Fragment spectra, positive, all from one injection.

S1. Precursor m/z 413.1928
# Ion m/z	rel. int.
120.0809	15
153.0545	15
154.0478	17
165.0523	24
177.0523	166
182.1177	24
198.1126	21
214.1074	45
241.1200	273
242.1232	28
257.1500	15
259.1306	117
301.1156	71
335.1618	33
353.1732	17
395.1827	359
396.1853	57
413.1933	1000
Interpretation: Ion C22H30NaO6+, likely [M+Na]+ of C22H30O6; structure open. Retention 251 s.
Peaks:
153.0545 = C8H9O3+
165.0523 = C7H10NaO3+
177.0523 = C8H10NaO3+
241.1200 = C14H18NaO2+
259.1306 = C14H20NaO3+
335.1618 = C20H24NaO3+ loss of C2H6O3
353.1732 = C20H26NaO4+ loss of C2H4O2
395.1827 = C22H28NaO5+ loss of H2O
413.1933 = precursor

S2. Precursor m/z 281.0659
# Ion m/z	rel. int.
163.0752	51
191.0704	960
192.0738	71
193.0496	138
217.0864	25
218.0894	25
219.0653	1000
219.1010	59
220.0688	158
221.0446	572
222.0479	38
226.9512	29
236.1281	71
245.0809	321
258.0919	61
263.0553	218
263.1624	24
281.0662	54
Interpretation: Ion C13H13O7+, likely [M+H]+ of C13H12O7; structure open. Retention 255 s.
Peaks:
163.0752 = C10H11O2+
191.0704 = C11H11O3+ loss of C2H2O4
193.0496 = C10H9O4+ loss of C3H4O3
219.0653 = C12H11O4+ loss of CH2O3
221.0446 = C11H9O5+ loss of C2H4O2
263.0553 = C13H11O6+ loss of H2O
281.0662 = precursor

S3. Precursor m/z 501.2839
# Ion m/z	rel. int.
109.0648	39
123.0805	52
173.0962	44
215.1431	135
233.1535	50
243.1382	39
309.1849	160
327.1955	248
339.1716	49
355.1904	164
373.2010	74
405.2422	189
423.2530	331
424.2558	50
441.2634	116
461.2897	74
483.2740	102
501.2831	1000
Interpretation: Ion formula C29H41O7+; adduct and structure open. Retention 259 s.
Peaks:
109.0648 = C7H9O+
123.0805 = C8H11O+
173.0962 = C12H13O+
215.1431 = C15H19O+
233.1535 = C15H21O2+
243.1382 = C16H19O2+
309.1849 = C21H25O2+
327.1955 = C21H27O3+
355.1904 = C22H27O4+
373.2010 = C22H29O5+
405.2422 = C27H33O3+ loss of C2H8O4
423.2530 = C27H35O4+ loss of C2H6O3
441.2634 = C27H37O5+ loss of C2H4O2
483.2740 = C29H39O6+ loss of H2O
501.2831 = precursor

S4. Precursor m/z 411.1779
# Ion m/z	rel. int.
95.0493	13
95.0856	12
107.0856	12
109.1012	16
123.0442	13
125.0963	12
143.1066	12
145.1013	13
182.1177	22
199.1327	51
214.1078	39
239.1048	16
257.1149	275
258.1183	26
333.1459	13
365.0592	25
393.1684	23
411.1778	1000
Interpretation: Ion C22H28NaO6+, likely [M+Na]+ of C22H28O6; structure open. Retention 260 s.
Peaks:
95.0493 = C6H7O+
95.0856 = C7H11+
107.0856 = C8H11+
109.1012 = C8H13+
123.0442 = C7H7O2+
125.0963 = C8H13O+
143.1066 = C8H15O2+
145.1013 = C11H13+
199.1327 = C11H19O3+
239.1048 = C14H16NaO2+
257.1149 = C14H18NaO3+
333.1459 = C20H22NaO3+ loss of C2H6O3
393.1684 = C22H26NaO5+ loss of H2O
411.1778 = precursor

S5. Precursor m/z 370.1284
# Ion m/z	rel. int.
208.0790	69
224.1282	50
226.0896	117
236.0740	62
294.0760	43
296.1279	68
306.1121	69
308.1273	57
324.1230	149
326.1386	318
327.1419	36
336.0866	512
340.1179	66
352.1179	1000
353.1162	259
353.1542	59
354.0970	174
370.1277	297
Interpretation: Tentative composition C20H20NO6+. Retention 262 s.
Peaks:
294.0760 = C17H12NO4+ loss of C3H8O2
296.1279 = C18H18NO3+ loss of C2H2O3
306.1121 = C19H16NO3+ loss of CH2O2 + H2O
308.1273 = C19H18NO3+ loss of CH2O3
324.1230 = C19H18NO4+ loss of CH2O2
326.1386 = C19H20NO4+ loss of CO2
336.0866 = C19H14NO5+ loss of CH6O
340.1179 = C19H18NO5+ loss of CH2O
352.1179 = C20H18NO5+ loss of H2O
354.0970 = C19H16NO6+ loss of CH4
370.1277 = precursor

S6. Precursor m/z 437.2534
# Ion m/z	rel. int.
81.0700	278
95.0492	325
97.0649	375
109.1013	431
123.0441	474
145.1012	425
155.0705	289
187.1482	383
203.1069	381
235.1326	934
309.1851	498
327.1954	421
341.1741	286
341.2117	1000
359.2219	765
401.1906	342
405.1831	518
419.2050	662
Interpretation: Ion C24H37O7+, likely [M+H]+ of C24H36O7; structure open. Class: Prenol lipids. Retention 264 s.
Peaks:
81.0700 = C6H9+
95.0492 = C6H7O+
97.0649 = C6H9O+
109.1013 = C8H13+
123.0441 = C7H7O2+
145.1012 = C11H13+
155.0705 = C8H11O3+
187.1482 = C14H19+
203.1069 = C13H15O2+
235.1326 = C14H19O3+
309.1851 = C21H25O2+
327.1954 = C21H27O3+
341.1741 = C21H25O4+ loss of C3H12O3
341.2117 = C22H29O3+ loss of C2H8O4
359.2219 = C22H31O4+ loss of C2H6O3

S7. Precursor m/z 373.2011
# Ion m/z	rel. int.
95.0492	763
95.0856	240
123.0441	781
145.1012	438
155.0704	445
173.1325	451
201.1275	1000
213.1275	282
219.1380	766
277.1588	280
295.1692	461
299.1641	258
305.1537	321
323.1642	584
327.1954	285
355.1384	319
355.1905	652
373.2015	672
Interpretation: Ion formula C22H29O5+; adduct and structure open. Class: Prenol lipids. Retention 267 s.
Peaks:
95.0492 = C6H7O+
95.0856 = C7H11+
123.0441 = C7H7O2+
145.1012 = C11H13+
155.0704 = C8H11O3+
173.1325 = C13H17+
201.1275 = C14H17O+
213.1275 = C15H17O+
219.1380 = C14H19O2+
277.1588 = C20H21O+ loss of C2H8O4
295.1692 = C20H23O2+ loss of C2H6O3
299.1641 = C19H23O3+ loss of C3H6O2
305.1537 = C21H21O2+ loss of CH8O3
323.1642 = C21H23O3+ loss of CH6O2
327.1954 = C21H27O3+ loss of CH2O2
355.1905 = C22H27O4+ loss of H2O
373.2015 = precursor

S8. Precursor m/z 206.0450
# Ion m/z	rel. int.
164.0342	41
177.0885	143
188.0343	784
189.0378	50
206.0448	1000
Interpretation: Tentative composition C10H8NO4+. Retention 272 s.
Peaks:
164.0342 = C8H6NO3+ loss of C2H2O
188.0343 = C10H6NO3+ loss of H2O
206.0448 = precursor

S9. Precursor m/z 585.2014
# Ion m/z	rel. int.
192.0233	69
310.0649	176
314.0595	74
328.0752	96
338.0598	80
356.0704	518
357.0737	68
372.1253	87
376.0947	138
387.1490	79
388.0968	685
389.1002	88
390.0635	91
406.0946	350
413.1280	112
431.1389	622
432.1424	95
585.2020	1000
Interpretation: Precursor ion composition C26H27F2N8O6+; no structure assigned. Retention 286 s.
Peaks:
338.0598 = C15H6F2N7O+
585.2020 = precursor

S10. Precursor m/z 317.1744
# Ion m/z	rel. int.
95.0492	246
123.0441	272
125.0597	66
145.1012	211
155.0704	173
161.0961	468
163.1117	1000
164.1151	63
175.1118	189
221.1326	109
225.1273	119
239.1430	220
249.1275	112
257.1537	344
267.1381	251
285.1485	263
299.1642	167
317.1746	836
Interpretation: Ion formula C19H25O4+; adduct and structure open. Retention 287 s.
Peaks:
95.0492 = C6H7O+
123.0441 = C7H7O2+
125.0597 = C7H9O2+
145.1012 = C11H13+
155.0704 = C8H11O3+
161.0961 = C11H13O+
163.1117 = C11H15O+
175.1118 = C12H15O+
221.1326 = C17H17+ loss of C2H8O4
225.1273 = C16H17O+ loss of C3H8O3
239.1430 = C17H19O+ loss of C2H6O3
249.1275 = C18H17O+ loss of CH8O3
257.1537 = C17H21O2+ loss of C2H4O2
267.1381 = C18H19O2+ loss of CH6O2
285.1485 = C18H21O3+ loss of CH4O
299.1642 = C19H23O3+ loss of H2O
317.1746 = precursor

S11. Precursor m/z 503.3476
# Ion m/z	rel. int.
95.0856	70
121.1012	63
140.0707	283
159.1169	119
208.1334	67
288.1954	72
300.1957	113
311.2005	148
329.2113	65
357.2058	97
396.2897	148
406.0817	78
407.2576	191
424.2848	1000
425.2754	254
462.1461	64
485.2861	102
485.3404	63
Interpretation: Ion formula C29H47N2O5+; adduct and structure open. Retention 290 s.
Peaks:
95.0856 = C7H11+
121.1012 = C9H13+
140.0707 = C7H10NO2+
159.1169 = C12H15+
208.1334 = C12H18NO2+
288.1954 = C18H26NO2+
300.1957 = C19H26NO2+
311.2005 = C21H27O2+
329.2113 = C21H29O3+
357.2058 = C22H29O4+
396.2897 = C26H38NO2+
407.2576 = C27H35O3+ loss of C2H12N2O2
424.2848 = C27H38NO3+ loss of C2H9NO2

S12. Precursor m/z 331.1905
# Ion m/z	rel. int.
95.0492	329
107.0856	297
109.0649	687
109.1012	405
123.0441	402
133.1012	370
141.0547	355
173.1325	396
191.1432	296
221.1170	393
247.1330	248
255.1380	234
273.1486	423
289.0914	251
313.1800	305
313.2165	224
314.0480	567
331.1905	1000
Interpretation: Ion formula C20H27O4+; adduct and structure open. Retention 299 s.
Peaks:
95.0492 = C6H7O+
107.0856 = C8H11+
109.0649 = C7H9O+
109.1012 = C8H13+
123.0441 = C7H7O2+
133.1012 = C10H13+
141.0547 = C7H9O3+
173.1325 = C13H17+
191.1432 = C13H19O+
221.1170 = C13H17O3+
247.1330 = C15H19O3+ loss of C5H8O
255.1380 = C17H19O2+ loss of C3H8O2
273.1486 = C17H21O3+ loss of C3H6O
313.1800 = C20H25O3+ loss of H2O
331.1905 = precursor

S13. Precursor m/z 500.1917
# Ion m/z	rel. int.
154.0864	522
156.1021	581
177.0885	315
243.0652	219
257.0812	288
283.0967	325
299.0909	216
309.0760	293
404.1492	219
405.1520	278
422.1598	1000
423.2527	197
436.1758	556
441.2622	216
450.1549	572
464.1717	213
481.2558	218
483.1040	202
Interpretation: Ion formula C26H30NO9+; adduct and structure open. Retention 304 s.
Peaks:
154.0864 = C8H12NO2+
156.1021 = C8H14NO2+
243.0652 = C14H11O4+
257.0812 = C15H13O4+
283.0967 = C17H15O4+
299.0909 = C17H15O5+
309.0760 = C18H13O5+
404.1492 = C24H22NO5+ loss of C2H8O4
422.1598 = C24H24NO6+ loss of C2H6O3
436.1758 = C25H26NO6+ loss of CH2O2 + H2O
450.1549 = C25H24NO7+ loss of CH6O2
464.1717 = C26H26NO7+ loss of 2 H2O

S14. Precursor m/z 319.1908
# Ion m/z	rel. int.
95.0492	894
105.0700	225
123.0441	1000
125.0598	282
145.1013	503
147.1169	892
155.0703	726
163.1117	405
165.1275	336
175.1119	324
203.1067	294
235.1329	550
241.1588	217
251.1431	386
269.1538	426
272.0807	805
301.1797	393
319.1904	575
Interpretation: Ion formula C19H27O4+; adduct and structure open. Retention 304 s.
Peaks:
95.0492 = C6H7O+
105.0700 = C8H9+
123.0441 = C7H7O2+
125.0598 = C7H9O2+
145.1013 = C11H13+
147.1169 = C11H15+
155.0703 = C8H11O3+
163.1117 = C11H15O+
165.1275 = C11H17O+
175.1119 = C12H15O+
203.1067 = C13H15O2+
235.1329 = C14H19O3+ loss of C5H8O
241.1588 = C17H21O+ loss of C2H6O3
251.1431 = C18H19O+ loss of CH8O3
269.1538 = C18H21O2+ loss of CH6O2
301.1797 = C19H25O3+ loss of H2O
319.1904 = precursor

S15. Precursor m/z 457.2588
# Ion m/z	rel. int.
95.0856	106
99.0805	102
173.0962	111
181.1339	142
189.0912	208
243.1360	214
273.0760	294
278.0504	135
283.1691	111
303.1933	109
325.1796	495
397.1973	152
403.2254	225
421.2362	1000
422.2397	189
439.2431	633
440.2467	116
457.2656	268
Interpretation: Ion formula C27H37O6+; adduct and structure open. Retention 311 s.
Peaks:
95.0856 = C7H11+
99.0805 = C6H11O+
173.0962 = C12H13O+
189.0912 = C12H13O2+
273.0760 = C15H13O5+
283.1691 = C19H23O2+
325.1796 = C21H25O3+
421.2362 = C27H33O4+ loss of 2 H2O

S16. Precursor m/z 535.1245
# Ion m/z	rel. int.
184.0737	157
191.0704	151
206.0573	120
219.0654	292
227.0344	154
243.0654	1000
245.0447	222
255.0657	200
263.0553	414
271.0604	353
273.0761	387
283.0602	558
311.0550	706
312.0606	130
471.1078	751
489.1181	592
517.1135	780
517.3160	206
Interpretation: Ion C28H23O11+, likely [M+H]+ of C28H22O11; structure open. Retention 311 s.
Structure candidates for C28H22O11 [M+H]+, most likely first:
ustilaginoidin I, Cc1cc(=O)c2c(O)c3c(cc2o1)C(c1c(O)cc(O)c2c(O)c4c(cc12)OC(CO)CC4=O)C(O)=CC3O, p=19%
not listed, p=81%
Peaks:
184.0737 = C9H12O4+•
191.0704 = C11H11O3+
206.0573 = C11H10O4+•
219.0654 = C12H11O4+
227.0344 = C13H7O4+
243.0654 = C14H11O4+
245.0447 = C13H9O5+
255.0657 = C15H11O4+
263.0553 = C13H11O6+
271.0604 = C15H11O5+
273.0761 = C15H13O5+
283.0602 = C16H11O5+
311.0550 = C17H11O6+
471.1078 = C27H19O8+ loss of CH2O2 + H2O
489.1181 = C27H21O9+ loss of CH2O2
517.1135 = C28H21O10+ loss of H2O

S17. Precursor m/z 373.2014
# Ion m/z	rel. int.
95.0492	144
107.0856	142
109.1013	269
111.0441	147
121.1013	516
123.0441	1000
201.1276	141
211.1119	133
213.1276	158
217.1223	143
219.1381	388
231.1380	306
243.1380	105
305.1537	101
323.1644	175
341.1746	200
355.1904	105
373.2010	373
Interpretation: Ion formula C22H29O5+; adduct and structure open. Class: Prenol lipids. Retention 319 s.
Peaks:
95.0492 = C6H7O+
107.0856 = C8H11+
109.1013 = C8H13+
111.0441 = C6H7O2+
121.1013 = C9H13+
123.0441 = C7H7O2+
201.1276 = C14H17O+
211.1119 = C15H15O+
213.1276 = C15H17O+
217.1223 = C14H17O2+
219.1381 = C14H19O2+
231.1380 = C15H19O2+
243.1380 = C16H19O2+
305.1537 = C21H21O2+ loss of CH8O3
323.1644 = C21H23O3+ loss of CH6O2
341.1746 = C21H25O4+ loss of CH4O
355.1904 = C22H27O4+ loss of H2O
373.2010 = precursor

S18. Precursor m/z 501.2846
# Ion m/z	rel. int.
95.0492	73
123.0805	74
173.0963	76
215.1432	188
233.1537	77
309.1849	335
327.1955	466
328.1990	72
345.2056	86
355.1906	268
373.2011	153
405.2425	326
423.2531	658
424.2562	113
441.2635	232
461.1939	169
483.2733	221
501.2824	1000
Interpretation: Ion formula C29H41O7+; adduct and structure open. Retention 326 s.
Peaks:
95.0492 = C6H7O+
123.0805 = C8H11O+
173.0963 = C12H13O+
215.1432 = C15H19O+
233.1537 = C15H21O2+
309.1849 = C21H25O2+
327.1955 = C21H27O3+
345.2056 = C21H29O4+
355.1906 = C22H27O4+
373.2011 = C22H29O5+
405.2425 = C27H33O3+ loss of C2H8O4
423.2531 = C27H35O4+ loss of C2H6O3
441.2635 = C27H37O5+ loss of C2H4O2
483.2733 = C29H39O6+ loss of H2O
501.2824 = precursor

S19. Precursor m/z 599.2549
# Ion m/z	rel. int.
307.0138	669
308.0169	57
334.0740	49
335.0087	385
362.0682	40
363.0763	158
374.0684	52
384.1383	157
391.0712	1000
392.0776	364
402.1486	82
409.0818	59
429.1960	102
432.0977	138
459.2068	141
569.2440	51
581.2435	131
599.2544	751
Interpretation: C28H33F2N8O5+ fits the precursor and fragments; [M+H]+ of C28H32F2N8O5. Structure not assigned. Retention 331 s.
Peaks:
362.0682 = C18H9FN5O3+
384.1383 = C18H16F2N7O+
391.0712 = C14H9F2N8O4+
432.0977 = C18H14F2N6O5+•
569.2440 = C27H31F2N8O4+ loss of CH2O
581.2435 = C28H31F2N8O4+ loss of H2O
599.2544 = precursor

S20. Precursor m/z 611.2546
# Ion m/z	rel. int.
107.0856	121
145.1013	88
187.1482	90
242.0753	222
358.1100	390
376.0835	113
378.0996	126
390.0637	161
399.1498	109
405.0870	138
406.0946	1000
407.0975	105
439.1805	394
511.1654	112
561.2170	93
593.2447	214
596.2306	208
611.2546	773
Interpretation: Precursor ion composition C29H33F2N8O5+; no structure assigned. Retention 335 s.
Peaks:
107.0856 = C8H11+
145.1013 = C11H13+
187.1482 = C14H19+
376.0835 = C19H11FN5O3+
378.0996 = C19H13FN5O3+
511.1654 = C23H21F2N8O4+
561.2170 = C28H27F2N8O3+ loss of CH6O2
593.2447 = C29H31F2N8O4+ loss of H2O
596.2306 = C28H30F2N8O5+•
611.2546 = precursor

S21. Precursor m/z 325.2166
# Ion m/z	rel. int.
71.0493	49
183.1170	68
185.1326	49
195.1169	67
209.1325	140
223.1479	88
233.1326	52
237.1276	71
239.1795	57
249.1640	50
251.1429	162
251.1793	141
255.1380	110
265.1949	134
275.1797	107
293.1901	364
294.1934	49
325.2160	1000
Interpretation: Ion formula C22H29O2+; adduct and structure open. Retention 338 s.
Peaks:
71.0493 = C4H7O+
183.1170 = C14H15+
185.1326 = C14H17+
195.1169 = C15H15+
209.1325 = C16H17+
223.1479 = C17H19+
237.1276 = C17H17O+ loss of C5H12O
239.1795 = C18H23+ loss of C4H6O2
249.1640 = C19H21+ loss of C3H8O2
251.1429 = C18H19O+ loss of C4H10O
251.1793 = C19H23+ loss of C3H6O2
255.1380 = C17H19O2+ loss of C5H10
265.1949 = C20H25+ loss of C2H4O2
275.1797 = C21H23+ loss of CH6O2
293.1901 = C21H25O+ loss of CH4O
325.2160 = precursor

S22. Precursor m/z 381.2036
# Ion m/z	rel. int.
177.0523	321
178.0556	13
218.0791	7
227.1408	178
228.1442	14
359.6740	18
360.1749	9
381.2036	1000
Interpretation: Ion C22H30NaO4+, likely [M+Na]+ of C22H30O4; structure open. Retention 362 s.
Peaks:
177.0523 = C8H10NaO3+
227.1408 = C14H20NaO+
381.2036 = precursor

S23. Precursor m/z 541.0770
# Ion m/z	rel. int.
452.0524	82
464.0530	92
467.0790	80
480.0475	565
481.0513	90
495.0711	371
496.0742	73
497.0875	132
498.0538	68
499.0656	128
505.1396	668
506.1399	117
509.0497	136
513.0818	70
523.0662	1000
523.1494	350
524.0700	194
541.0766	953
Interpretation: Ion C29H17O11+, likely [M+H]+ of C29H16O11; structure open. Retention 365 s.
Peaks:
495.0711 = C28H15O9+ loss of CH2O2
497.0875 = C28H17O9+ loss of CO2
499.0656 = C27H15O10+ loss of C2H2O
513.0818 = C28H17O10+ loss of CO
523.0662 = C29H15O10+ loss of H2O
541.0766 = precursor

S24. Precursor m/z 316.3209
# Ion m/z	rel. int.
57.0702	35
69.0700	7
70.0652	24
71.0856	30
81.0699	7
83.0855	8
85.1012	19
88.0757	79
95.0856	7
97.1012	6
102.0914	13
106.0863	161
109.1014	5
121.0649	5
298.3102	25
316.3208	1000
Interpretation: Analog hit: 2,2'-(Tetradecylimino)diethanol | CCCCCCCCCCCCCCN(CCO)CCO | [M+H]+ | delta +14.0157 | +CH2. So [M+H]+ of C19H41NO2. Most simply one more CH2 (methylated form or homolog), position undetermined. Treat the relationship as a lead only. Retention 369 s.
Peaks:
57.0702 = C4H9+
69.0700 = C5H9+
70.0652 = C4H8N+
71.0856 = C5H11+
83.0855 = C6H11+
85.1012 = C6H13+
88.0757 = C4H10NO+
102.0914 = C5H12NO+
106.0863 = C4H12NO2+
298.3102 = C19H40NO+ loss of H2O
316.3208 = precursor

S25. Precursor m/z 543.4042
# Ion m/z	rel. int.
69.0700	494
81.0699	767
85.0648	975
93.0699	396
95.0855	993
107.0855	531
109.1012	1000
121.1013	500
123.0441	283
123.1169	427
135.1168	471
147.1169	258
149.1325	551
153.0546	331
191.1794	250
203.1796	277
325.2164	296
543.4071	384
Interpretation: Ion formula C34H55O5+; adduct and structure open. Retention 480 s.
Peaks:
69.0700 = C5H9+
81.0699 = C6H9+
85.0648 = C5H9O+
93.0699 = C7H9+
95.0855 = C7H11+
107.0855 = C8H11+
109.1012 = C8H13+
121.1013 = C9H13+
123.0441 = C7H7O2+
123.1169 = C9H15+
135.1168 = C10H15+
147.1169 = C11H15+
149.1325 = C11H17+
153.0546 = C8H9O3+
191.1794 = C14H23+
203.1796 = C15H23+
325.2164 = C22H29O2+
543.4071 = precursor

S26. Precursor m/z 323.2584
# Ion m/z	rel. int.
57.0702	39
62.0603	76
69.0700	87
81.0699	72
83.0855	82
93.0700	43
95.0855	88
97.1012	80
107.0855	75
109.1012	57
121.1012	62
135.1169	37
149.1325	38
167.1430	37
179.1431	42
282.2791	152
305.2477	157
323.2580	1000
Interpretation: Ion formula C20H35O3+; adduct and structure open. Retention 486 s.
Peaks:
57.0702 = C4H9+
69.0700 = C5H9+
81.0699 = C6H9+
83.0855 = C6H11+
93.0700 = C7H9+
95.0855 = C7H11+
97.1012 = C7H13+
107.0855 = C8H11+
109.1012 = C8H13+
121.1012 = C9H13+
135.1169 = C10H15+
149.1325 = C11H17+
167.1430 = C11H19O+
179.1431 = C12H19O+
305.2477 = C20H33O2+ loss of H2O
323.2580 = precursor

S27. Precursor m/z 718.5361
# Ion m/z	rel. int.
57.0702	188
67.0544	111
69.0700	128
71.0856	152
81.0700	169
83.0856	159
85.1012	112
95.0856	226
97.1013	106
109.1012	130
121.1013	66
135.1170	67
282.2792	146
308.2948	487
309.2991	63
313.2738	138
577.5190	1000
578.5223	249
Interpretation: Ion formula C39H77NO8P+; adduct and structure open. Class: Glycerophospholipids. Retention 515 s.
Peaks:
57.0702 = C4H9+
67.0544 = C5H7+
69.0700 = C5H9+
71.0856 = C5H11+
81.0700 = C6H9+
83.0856 = C6H11+
85.1012 = C6H13+
95.0856 = C7H11+
97.1013 = C7H13+
109.1012 = C8H13+
121.1013 = C9H13+
135.1170 = C10H15+
282.2792 = C18H36NO+
308.2948 = C20H38NO+
313.2738 = C19H37O3+
577.5190 = C37H69O4+

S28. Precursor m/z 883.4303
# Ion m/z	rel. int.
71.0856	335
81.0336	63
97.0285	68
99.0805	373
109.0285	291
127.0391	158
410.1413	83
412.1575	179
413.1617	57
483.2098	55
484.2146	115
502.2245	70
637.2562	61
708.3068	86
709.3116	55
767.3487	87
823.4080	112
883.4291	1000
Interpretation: Ion C42H68NaO18+, likely [M+Na]+ of C42H68O18; structure open. Retention 522 s.
Peaks:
71.0856 = C5H11+
81.0336 = C5H5O+
97.0285 = C5H5O2+
99.0805 = C6H11O+
109.0285 = C6H5O2+
127.0391 = C6H7O3+
410.1413 = C16H26O12+•
767.3487 = C36H56NaO16+
823.4080 = C40H64NaO16+ loss of C2H4O2
883.4291 = precursor

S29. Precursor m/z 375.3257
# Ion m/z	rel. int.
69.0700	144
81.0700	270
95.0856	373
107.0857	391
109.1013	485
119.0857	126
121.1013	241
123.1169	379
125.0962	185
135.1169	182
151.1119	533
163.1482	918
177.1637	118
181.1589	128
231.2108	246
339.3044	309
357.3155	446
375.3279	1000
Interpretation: Ion C25H43O2+, likely [M+H]+ of C25H42O2; structure open. Retention 596 s.
Peaks:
69.0700 = C5H9+
81.0700 = C6H9+
95.0856 = C7H11+
107.0857 = C8H11+
109.1013 = C8H13+
119.0857 = C9H11+
121.1013 = C9H13+
123.1169 = C9H15+
125.0962 = C8H13O+
135.1169 = C10H15+
151.1119 = C10H15O+
163.1482 = C12H19+
177.1637 = C13H21+
181.1589 = C12H21O+
231.2108 = C17H27+
339.3044 = C25H39+ loss of 2 H2O
357.3155 = C25H41O+ loss of H2O
375.3279 = precursor

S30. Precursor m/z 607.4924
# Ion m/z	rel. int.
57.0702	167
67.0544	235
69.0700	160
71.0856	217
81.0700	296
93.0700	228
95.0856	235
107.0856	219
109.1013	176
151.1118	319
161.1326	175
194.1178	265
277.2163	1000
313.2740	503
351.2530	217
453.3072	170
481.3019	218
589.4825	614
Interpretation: Tentative composition C37H67O6+. Retention 618 s.
Peaks:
57.0702 = C4H9+
67.0544 = C5H7+
69.0700 = C5H9+
71.0856 = C5H11+
81.0700 = C6H9+
93.0700 = C7H9+
95.0856 = C7H11+
107.0856 = C8H11+
109.1013 = C8H13+
151.1118 = C10H15O+
161.1326 = C12H17+
277.2163 = C18H29O2+
313.2740 = C19H37O3+
351.2530 = C21H35O4+
589.4825 = C37H65O5+ loss of H2O

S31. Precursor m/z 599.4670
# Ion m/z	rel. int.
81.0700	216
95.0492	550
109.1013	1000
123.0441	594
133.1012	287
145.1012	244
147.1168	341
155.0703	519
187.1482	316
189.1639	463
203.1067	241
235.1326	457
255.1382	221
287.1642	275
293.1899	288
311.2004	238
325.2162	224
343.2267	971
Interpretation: Tentative composition C38H63O5+. Retention 631 s.
Peaks:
81.0700 = C6H9+
95.0492 = C6H7O+
109.1013 = C8H13+
123.0441 = C7H7O2+
133.1012 = C10H13+
145.1012 = C11H13+
147.1168 = C11H15+
155.0703 = C8H11O3+
187.1482 = C14H19+
189.1639 = C14H21+
203.1067 = C13H15O2+
235.1326 = C14H19O3+
255.1382 = C17H19O2+
287.1642 = C18H23O3+
293.1899 = C21H25O+
311.2004 = C21H27O2+
325.2162 = C22H29O2+
343.2267 = C22H31O3+

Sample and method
Source: Alternaria
Mass spectrometer: Q Exactive
Extract: ethyl acetate
Method: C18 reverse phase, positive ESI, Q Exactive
Time: 3 weeks
Material: fungal culture extract
Dataset: Chemical and Genetic Fungal Diversity
Accession: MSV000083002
